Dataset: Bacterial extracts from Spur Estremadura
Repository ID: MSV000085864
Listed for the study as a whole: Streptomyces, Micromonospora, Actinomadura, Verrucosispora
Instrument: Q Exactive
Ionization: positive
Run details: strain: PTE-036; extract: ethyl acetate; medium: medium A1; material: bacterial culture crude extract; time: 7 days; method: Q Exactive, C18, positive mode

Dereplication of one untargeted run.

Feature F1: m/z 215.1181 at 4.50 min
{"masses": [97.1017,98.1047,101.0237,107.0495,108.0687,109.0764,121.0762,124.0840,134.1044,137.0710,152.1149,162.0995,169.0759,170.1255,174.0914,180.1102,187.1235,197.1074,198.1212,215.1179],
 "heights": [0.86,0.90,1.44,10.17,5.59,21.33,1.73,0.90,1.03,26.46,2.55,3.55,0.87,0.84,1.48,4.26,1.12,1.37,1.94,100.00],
 "annotation": ["","","","C7H7O+","C6H8N2+•","C6H9N2+","C7H9N2+","","","C7H9N2O+","","","","","C11H12NO+","","C12H15N2+","C13H13N2+","","C13H15N2O+ precursor"]}
Ion formula C13H15N2O+; adduct and structure open. Estimated probability 0.99.

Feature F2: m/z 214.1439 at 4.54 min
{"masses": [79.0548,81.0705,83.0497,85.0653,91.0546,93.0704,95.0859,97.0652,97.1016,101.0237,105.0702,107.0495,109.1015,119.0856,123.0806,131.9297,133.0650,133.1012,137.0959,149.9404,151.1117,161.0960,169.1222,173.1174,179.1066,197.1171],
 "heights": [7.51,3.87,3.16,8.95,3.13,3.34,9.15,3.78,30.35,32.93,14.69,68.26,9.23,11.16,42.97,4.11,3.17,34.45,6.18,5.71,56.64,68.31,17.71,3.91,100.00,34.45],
 "annotation": ["C6H7+","","","C5H9O+","","","C7H11+","","C7H13+","C4H5O3+","C8H9+","C7H7O+","C8H13+","C9H11+","C8H11O+","","","C10H13+","C9H13O+","","C10H15O+","C11H13O+","C10H17O2+","","C11H15O2+","C11H17O3+"]}
Ion formula C11H20NO3+; adduct and structure open. Estimated probability 0.99.

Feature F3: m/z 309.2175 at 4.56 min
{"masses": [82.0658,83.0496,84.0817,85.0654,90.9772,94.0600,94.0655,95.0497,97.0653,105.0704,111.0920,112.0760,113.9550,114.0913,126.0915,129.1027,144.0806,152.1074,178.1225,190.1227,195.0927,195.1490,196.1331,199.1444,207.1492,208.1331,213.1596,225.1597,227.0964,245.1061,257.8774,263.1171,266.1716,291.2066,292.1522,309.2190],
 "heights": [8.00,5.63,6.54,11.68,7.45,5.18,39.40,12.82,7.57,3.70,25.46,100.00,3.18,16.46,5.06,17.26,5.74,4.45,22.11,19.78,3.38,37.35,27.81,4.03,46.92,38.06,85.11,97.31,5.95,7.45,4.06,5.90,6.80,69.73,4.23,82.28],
 "annotation": ["C5H8N+","C5H7O+","C5H10N+","C5H9O+","","","C6H8N+","C6H7O+","C6H9O+","","C6H11N2+","C6H10NO+","","C6H12NO+","C7H12NO+","C6H13N2O+","C10H10N+","C9H14NO+","C11H16NO+","C12H16NO+","","C11H19N2O+","C11H18NO2+","C10H19N2O2+","C12H19N2O+","C12H18NO2+","C11H21N2O2+","C12H21N2O2+","","","","","","C17H27N2O2+","","C17H29N2O3+ precursor"]}
Likely formula C17H28N2O3 ([M+H]+, ion C17H29N2O3+). Estimated probability 0.75.
